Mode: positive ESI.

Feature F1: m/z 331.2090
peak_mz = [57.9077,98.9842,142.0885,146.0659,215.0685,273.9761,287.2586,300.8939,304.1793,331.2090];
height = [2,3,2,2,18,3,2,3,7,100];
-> Unassigned. Retention time: 23.9 min.

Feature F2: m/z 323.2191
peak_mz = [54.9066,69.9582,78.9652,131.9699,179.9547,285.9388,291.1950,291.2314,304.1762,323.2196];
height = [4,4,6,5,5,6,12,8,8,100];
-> Unknown. Retention time: 23.9 min.

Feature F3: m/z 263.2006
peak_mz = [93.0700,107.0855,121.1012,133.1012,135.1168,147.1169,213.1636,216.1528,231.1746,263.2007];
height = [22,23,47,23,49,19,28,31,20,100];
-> Composition C17H27O2+; not identified further. Retention time: 24.1 min.
Annotated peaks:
- 93.0700 = C7H9+
- 107.0855 = C8H11+
- 121.1012 = C9H13+
- 133.1012 = C10H13+
- 135.1168 = C10H15+
- 147.1169 = C11H15+
- 213.1636 = C16H21+ (CH6O2 lost)
- 231.1746 = C16H23O+ (CH4O lost)
- 263.2007 = C17H27O2+ (precursor)

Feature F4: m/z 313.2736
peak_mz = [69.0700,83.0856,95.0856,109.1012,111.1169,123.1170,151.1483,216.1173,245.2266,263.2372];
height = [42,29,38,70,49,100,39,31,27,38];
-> Ion C19H37O3+, likely [M+H]+ of C19H36O3; structure open. Retention time: 24.1 min.
Annotated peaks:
- 69.0700 = C5H9+
- 83.0856 = C6H11+
- 95.0856 = C7H11+
- 109.1012 = C8H13+
- 111.1169 = C8H15+
- 123.1170 = C9H15+
- 151.1483 = C11H19+
- 245.2266 = C18H29+ (CH8O3 lost)
- 263.2372 = C18H31O+ (CH6O2 lost)

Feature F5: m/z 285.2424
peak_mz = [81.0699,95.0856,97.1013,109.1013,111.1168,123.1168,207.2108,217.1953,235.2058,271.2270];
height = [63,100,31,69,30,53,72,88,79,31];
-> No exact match. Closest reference: Nephrosteranic acid, CCCCCCCCCCCC1OC(=O)C(C)C1C(=O)O ([M+H]+ 299.2217), shifted by -13.9793 (+H2 -O). That gives C17H32O3 ([M+H]+). The formula is firmer than the structure. Retention time: 24.2 min.
Annotated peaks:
- 81.0699 = C6H9+
- 95.0856 = C7H11+
- 97.1013 = C7H13+
- 109.1013 = C8H13+
- 123.1168 = C9H15+
- 207.2108 = C15H27+ (C2H6O3 lost)
- 217.1953 = C16H25+ (CH8O3 lost)
- 235.2058 = C16H27O+ (CH6O2 lost)

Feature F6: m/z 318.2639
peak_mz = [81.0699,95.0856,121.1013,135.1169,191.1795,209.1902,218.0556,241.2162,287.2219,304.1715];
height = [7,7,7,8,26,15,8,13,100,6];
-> Ion C17H36NO4+, likely [M+NH4]+ of C17H32O4; structure open. Retention time: 24.3 min.
Annotated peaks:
- 81.0699 = C6H9+
- 95.0856 = C7H11+
- 121.1013 = C9H13+
- 135.1169 = C10H15+
- 191.1795 = C14H23+
- 209.1902 = C14H25O+
- 241.2162 = C15H29O2+ (C2H7NO2 lost)
- 287.2219 = C16H31O4+ (CH5N lost)

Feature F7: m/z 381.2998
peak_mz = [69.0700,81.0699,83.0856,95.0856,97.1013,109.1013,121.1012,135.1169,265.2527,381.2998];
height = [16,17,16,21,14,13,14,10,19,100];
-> Composition C23H41O4+; not identified further. Class: Glycerolipids. Retention time: 24.4 min.
Annotated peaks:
- 69.0700 = C5H9+
- 81.0699 = C6H9+
- 83.0856 = C6H11+
- 95.0856 = C7H11+
- 97.1013 = C7H13+
- 109.1013 = C8H13+
- 121.1012 = C9H13+
- 135.1169 = C10H15+
- 265.2527 = C18H33O+
- 381.2998 = C23H41O4+ (precursor)

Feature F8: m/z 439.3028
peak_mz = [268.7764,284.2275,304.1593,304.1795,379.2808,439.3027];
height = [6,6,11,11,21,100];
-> Unassigned. Retention time: 24.5 min.

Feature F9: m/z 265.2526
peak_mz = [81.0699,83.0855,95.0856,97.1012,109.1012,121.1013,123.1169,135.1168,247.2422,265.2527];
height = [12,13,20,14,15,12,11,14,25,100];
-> Composition C18H33O+; not identified further. Class: Fatty Acyls. Retention time: 24.5 min.
Annotated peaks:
- 81.0699 = C6H9+
- 83.0855 = C6H11+
- 95.0856 = C7H11+
- 97.1012 = C7H13+
- 109.1012 = C8H13+
- 121.1013 = C9H13+
- 123.1169 = C9H15+
- 135.1168 = C10H15+
- 247.2422 = C18H31+ (H2O lost)
- 265.2527 = C18H33O+ (precursor)

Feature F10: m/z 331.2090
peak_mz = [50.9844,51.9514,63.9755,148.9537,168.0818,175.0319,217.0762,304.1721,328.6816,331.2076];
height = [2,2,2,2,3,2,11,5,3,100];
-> Unknown. Retention time: 24.6 min.

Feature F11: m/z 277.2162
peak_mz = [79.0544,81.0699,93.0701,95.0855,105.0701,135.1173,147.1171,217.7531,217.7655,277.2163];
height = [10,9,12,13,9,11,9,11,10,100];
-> Composition C18H29O2+; not identified further. Retention time: 24.7 min.
Annotated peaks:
- 79.0544 = C6H7+
- 81.0699 = C6H9+
- 93.0701 = C7H9+
- 95.0855 = C7H11+
- 105.0701 = C8H9+
- 135.1173 = C10H15+
- 147.1171 = C11H15+
- 277.2163 = C18H29O2+ (precursor)

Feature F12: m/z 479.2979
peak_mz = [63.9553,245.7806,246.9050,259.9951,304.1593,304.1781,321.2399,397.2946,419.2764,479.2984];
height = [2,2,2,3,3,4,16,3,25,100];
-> Ion C25H44NaO7+, likely [M+Na]+ of C25H44O7; structure open. Retention time: 24.7 min.
Annotated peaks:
- 321.2399 = C18H34NaO3+
- 397.2946 = C23H41O5+ (C2H3NaO2 lost)
- 419.2764 = C23H40NaO5+ (C2H4O2 lost)
- 479.2984 = C25H44NaO7+ (precursor)

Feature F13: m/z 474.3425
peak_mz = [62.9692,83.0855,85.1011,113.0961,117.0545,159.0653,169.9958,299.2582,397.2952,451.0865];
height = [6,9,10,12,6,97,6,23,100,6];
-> Ion C25H48NO7+, likely [M+NH4]+ of C25H44O7; structure open. Class: Glycerolipids. Retention time: 24.7 min.
Annotated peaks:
- 83.0855 = C6H11+
- 85.1011 = C6H13+
- 113.0961 = C7H13O+
- 117.0545 = C5H9O3+
- 159.0653 = C7H11O4+
- 299.2582 = C18H35O3+
- 397.2952 = C23H41O5+ (C2H7NO2 lost)

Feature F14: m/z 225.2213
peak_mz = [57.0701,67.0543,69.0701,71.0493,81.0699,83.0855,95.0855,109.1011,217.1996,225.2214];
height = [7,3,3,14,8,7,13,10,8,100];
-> Composition C15H29O+; not identified further. Retention time: 24.7 min.
Annotated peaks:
- 57.0701 = C4H9+
- 67.0543 = C5H7+
- 69.0701 = C5H9+
- 71.0493 = C4H7O+
- 81.0699 = C6H9+
- 83.0855 = C6H11+
- 95.0855 = C7H11+
- 109.1011 = C8H13+
- 225.2214 = C15H29O+ (precursor)

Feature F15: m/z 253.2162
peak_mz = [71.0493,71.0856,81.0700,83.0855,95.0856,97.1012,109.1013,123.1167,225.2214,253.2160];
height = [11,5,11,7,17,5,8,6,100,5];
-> Composition C16H29O2+; not identified further. Class: Fatty Acyls. Retention time: 24.7 min.
Chance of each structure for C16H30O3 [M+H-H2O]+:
- 5-Oxohexadecanoic acid, CCCCCCCCCCCC(=O)CCCC(=O)O: 0.30
- other: 0.70
Annotated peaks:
- 71.0493 = C4H7O+
- 71.0856 = C5H11+
- 81.0700 = C6H9+
- 83.0855 = C6H11+
- 95.0856 = C7H11+
- 97.1012 = C7H13+
- 109.1013 = C8H13+
- 123.1167 = C9H15+
- 225.2214 = C15H29O+ (CO lost)
- 253.2160 = C16H29O2+ (precursor)

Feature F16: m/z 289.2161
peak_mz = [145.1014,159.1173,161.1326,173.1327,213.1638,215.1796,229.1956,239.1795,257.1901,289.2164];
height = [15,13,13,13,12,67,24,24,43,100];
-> Composition C19H29O2+; not identified further. Retention time: 24.8 min.
Annotated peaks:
- 145.1014 = C11H13+
- 159.1173 = C12H15+
- 161.1326 = C12H17+
- 173.1327 = C13H17+
- 213.1638 = C16H21+ (C3H8O2 lost)
- 215.1796 = C16H23+ (C3H6O2 lost)
- 229.1956 = C17H25+ (C2H4O2 lost)
- 239.1795 = C18H23+ (CH6O2 lost)
- 257.1901 = C18H25O+ (CH4O lost)
- 289.2164 = C19H29O2+ (precursor)

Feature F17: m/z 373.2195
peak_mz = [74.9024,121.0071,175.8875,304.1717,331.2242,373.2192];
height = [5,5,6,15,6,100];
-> No annotation. Retention time: 24.8 min.

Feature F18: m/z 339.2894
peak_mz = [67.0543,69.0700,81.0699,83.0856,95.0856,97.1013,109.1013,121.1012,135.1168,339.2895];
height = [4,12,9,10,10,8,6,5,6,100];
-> Composition C21H39O3+; not identified further. Class: Glycerolipids. Retention time: 24.8 min.
Annotated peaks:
- 67.0543 = C5H7+
- 69.0700 = C5H9+
- 81.0699 = C6H9+
- 83.0856 = C6H11+
- 95.0856 = C7H11+
- 97.1013 = C7H13+
- 109.1013 = C8H13+
- 121.1012 = C9H13+
- 135.1168 = C10H15+
- 339.2895 = C21H39O3+ (precursor)

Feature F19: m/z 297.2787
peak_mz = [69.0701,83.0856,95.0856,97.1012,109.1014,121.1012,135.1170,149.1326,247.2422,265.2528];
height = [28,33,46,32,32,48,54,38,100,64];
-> Composition C19H37O2+; not identified further. Class: Fatty Acyls. Retention time: 24.9 min.
Annotated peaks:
- 69.0701 = C5H9+
- 83.0856 = C6H11+
- 95.0856 = C7H11+
- 97.1012 = C7H13+
- 109.1014 = C8H13+
- 121.1012 = C9H13+
- 135.1170 = C10H15+
- 149.1326 = C11H17+
- 247.2422 = C18H31+ (CH6O2 lost)
- 265.2528 = C18H33O+ (CH4O lost)

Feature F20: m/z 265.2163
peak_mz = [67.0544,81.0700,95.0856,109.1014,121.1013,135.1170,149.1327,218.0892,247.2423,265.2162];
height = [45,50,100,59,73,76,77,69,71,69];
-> Composition C17H29O2+; not identified further. Retention time: 24.9 min.
Annotated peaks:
- 67.0544 = C5H7+
- 81.0700 = C6H9+
- 95.0856 = C7H11+
- 109.1014 = C8H13+
- 121.1013 = C9H13+
- 135.1170 = C10H15+
- 149.1327 = C11H17+
- 265.2162 = C17H29O2+ (precursor)

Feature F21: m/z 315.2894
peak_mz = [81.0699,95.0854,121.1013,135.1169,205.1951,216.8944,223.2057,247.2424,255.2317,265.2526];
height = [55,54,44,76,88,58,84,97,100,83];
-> Ion C19H39O3+, likely [M+H]+ of C19H38O3; structure open. Class: Fatty Acyls. Retention time: 24.9 min.
Annotated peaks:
- 81.0699 = C6H9+
- 95.0854 = C7H11+
- 121.1013 = C9H13+
- 135.1169 = C10H15+
- 247.2424 = C18H31+ (CH8O3 lost)
- 255.2317 = C16H31O2+ (C3H8O lost)
- 265.2526 = C18H33O+ (CH6O2 lost)

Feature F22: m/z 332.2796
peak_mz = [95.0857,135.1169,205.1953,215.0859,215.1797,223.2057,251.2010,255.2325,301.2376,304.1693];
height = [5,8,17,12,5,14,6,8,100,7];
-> Composition C18H38NO4+; not identified further. Class: Fatty Acyls. Retention time: 25.0 min.
Annotated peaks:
- 95.0857 = C7H11+
- 135.1169 = C10H15+
- 205.1953 = C15H25+
- 215.1797 = C16H23+
- 223.2057 = C15H27O+
- 251.2010 = C16H27O2+ (C2H11NO2 lost)
- 255.2325 = C16H31O2+ (C2H7NO2 lost)
- 301.2376 = C17H33O4+ (CH5N lost)

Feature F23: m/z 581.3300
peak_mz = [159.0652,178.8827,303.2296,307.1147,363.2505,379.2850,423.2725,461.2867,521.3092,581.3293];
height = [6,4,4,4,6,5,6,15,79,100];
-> Ion C29H50NaO10+, likely [M+Na]+ of C29H50O10; structure open. Retention time: 25.0 min.
Annotated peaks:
- 159.0652 = C7H11O4+
- 303.2296 = C18H32NaO2+
- 307.1147 = C14H20NaO6+
- 363.2505 = C20H36NaO4+
- 379.2850 = C23H39O4+
- 423.2725 = C22H40NaO6+
- 461.2867 = C25H42NaO6+
- 521.3092 = C27H46NaO8+ (C2H4O2 lost)
- 581.3293 = C29H50NaO10+ (precursor)

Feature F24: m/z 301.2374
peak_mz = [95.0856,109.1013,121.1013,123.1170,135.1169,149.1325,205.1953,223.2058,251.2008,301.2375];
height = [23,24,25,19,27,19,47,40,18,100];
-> Composition C17H33O4+; not identified further. Retention time: 25.0 min.
Annotated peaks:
- 95.0856 = C7H11+
- 109.1013 = C8H13+
- 121.1013 = C9H13+
- 123.1170 = C9H15+
- 135.1169 = C10H15+
- 149.1325 = C11H17+
- 205.1953 = C15H25+ (C2H8O4 lost)
- 223.2058 = C15H27O+ (C2H6O3 lost)
- 251.2008 = C16H27O2+ (CH6O2 lost)
- 301.2375 = C17H33O4+ (precursor)

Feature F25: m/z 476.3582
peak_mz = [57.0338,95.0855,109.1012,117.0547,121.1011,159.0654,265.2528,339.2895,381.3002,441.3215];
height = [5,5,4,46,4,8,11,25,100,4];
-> Ion C25H50NO7+, likely [M+NH4]+ of C25H46O7; structure open. Retention time: 25.1 min.
Chance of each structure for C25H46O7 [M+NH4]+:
- CCCCCCCCCCCCCCCC(CC(=O)OC(CO)COC(C)=O)OC(C)=O: 0.09
- other: 0.91
Annotated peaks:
- 57.0338 = C3H5O+
- 95.0855 = C7H11+
- 109.1012 = C8H13+
- 117.0547 = C5H9O3+
- 159.0654 = C7H11O4+
- 265.2528 = C18H33O+
- 339.2895 = C21H39O3+
- 381.3002 = C23H41O4+ (C2H9NO3 lost)

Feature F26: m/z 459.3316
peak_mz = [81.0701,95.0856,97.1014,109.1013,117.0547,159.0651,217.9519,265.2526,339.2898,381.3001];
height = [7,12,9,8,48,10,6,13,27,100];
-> Ion C25H47O7+, likely [M+H]+ of C25H46O7; structure open. Retention time: 25.1 min.
Chance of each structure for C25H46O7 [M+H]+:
- CCCCCCCCCCCCCCCC(CC(=O)OC(CO)COC(C)=O)OC(C)=O: 0.09
- other: 0.91
Annotated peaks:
- 81.0701 = C6H9+
- 95.0856 = C7H11+
- 97.1014 = C7H13+
- 109.1013 = C8H13+
- 117.0547 = C5H9O3+
- 159.0651 = C7H11O4+
- 265.2526 = C18H33O+
- 339.2898 = C21H39O3+
- 381.3001 = C23H41O4+ (C2H6O3 lost)

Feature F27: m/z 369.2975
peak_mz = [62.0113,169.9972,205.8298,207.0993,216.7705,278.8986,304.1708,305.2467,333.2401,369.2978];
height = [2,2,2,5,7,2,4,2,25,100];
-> Unassigned. Retention time: 25.1 min.

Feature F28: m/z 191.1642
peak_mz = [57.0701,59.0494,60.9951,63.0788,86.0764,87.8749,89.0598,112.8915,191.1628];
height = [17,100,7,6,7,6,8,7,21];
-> Ion C10H23O3+, likely [M+H]+ of C10H22O3; structure open. Class: Organooxygen compounds. Retention time: 25.2 min.
Annotated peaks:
- 57.0701 = C4H9+
- 59.0494 = C3H7O+
- 89.0598 = C4H9O2+
- 191.1628 = C10H23O3+ (precursor)

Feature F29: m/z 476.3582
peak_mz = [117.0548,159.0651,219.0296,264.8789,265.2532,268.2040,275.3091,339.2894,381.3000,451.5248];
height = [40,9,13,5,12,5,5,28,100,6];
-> Ion C25H50NO7+, likely [M+NH4]+ of C25H46O7; structure open. Retention time: 25.4 min.
Chance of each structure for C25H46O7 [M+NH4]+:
- CCCCCCCCCCCCCCCC(CC(=O)OC(CO)COC(C)=O)OC(C)=O: 0.09
- other: 0.91
Annotated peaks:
- 117.0548 = C5H9O3+
- 159.0651 = C7H11O4+
- 265.2532 = C18H33O+
- 339.2894 = C21H39O3+
- 381.3000 = C23H41O4+ (C2H9NO3 lost)

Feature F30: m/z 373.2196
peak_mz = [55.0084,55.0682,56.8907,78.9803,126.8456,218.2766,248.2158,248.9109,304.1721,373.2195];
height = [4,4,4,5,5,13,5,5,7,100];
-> No annotation. Retention time: 25.4 min.

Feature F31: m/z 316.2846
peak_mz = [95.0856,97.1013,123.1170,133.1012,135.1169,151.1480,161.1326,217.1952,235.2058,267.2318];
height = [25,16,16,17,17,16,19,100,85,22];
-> Ion C18H38NO3+, likely [M+NH4]+ of C18H34O3; structure open. Class: Fatty Acyls. Retention time: 25.5 min.
Annotated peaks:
- 95.0856 = C7H11+
- 97.1013 = C7H13+
- 123.1170 = C9H15+
- 133.1012 = C10H13+
- 135.1169 = C10H15+
- 151.1480 = C11H19+
- 161.1326 = C12H17+
- 217.1952 = C16H25+ (C2H13NO3 lost)
- 235.2058 = C16H27O+ (C2H11NO2 lost)
- 267.2318 = C17H31O2+ (CH7NO lost)

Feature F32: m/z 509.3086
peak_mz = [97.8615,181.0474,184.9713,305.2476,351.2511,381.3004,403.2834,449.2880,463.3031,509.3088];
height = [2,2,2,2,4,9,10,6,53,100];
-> Ion C26H46NaO8+, likely [M+Na]+ of C26H46O8; structure open. Retention time: 25.6 min.
Annotated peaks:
- 181.0474 = C7H10NaO4+
- 305.2476 = C20H33O2+
- 351.2511 = C19H36NaO4+
- 381.3004 = C23H41O4+
- 403.2834 = C25H39O4+
- 449.2880 = C24H42NaO6+ (C2H4O2 lost)
- 463.3031 = C25H44NaO6+ (CH2O2 lost)
- 509.3088 = C26H46NaO8+ (precursor)

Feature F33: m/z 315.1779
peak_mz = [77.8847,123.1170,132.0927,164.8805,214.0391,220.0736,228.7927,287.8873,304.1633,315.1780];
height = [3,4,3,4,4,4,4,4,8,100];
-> No confident match or formula. Retention time: 25.7 min.

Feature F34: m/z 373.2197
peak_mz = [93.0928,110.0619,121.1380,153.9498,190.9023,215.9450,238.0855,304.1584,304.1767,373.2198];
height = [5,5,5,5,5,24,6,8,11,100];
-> No annotation. Retention time: 25.8 min.

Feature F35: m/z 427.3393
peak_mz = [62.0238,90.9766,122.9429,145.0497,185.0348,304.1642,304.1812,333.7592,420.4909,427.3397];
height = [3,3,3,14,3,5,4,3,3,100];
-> Not annotated. Retention time: 25.8 min.

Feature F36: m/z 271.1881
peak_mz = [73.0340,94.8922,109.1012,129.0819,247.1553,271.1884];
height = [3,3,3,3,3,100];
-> Not annotated. Retention time: 25.8 min.

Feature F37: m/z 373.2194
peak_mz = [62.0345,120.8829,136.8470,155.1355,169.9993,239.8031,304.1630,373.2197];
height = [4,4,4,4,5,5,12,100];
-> Unknown. Retention time: 26.1 min.

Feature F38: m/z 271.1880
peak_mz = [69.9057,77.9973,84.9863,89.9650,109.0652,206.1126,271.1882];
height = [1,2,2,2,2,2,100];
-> Unknown. Retention time: 26.2 min.

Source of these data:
Listed for the study as a whole: Synechococcus, environmental samples
MS platform: Q Exactive HF
Preparation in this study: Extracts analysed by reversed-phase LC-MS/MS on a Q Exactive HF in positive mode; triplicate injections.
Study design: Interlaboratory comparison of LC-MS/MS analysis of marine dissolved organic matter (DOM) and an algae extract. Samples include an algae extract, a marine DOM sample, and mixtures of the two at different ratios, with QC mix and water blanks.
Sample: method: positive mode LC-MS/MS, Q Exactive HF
Title: DOM Interlab-LCMS 2021 - Lab24
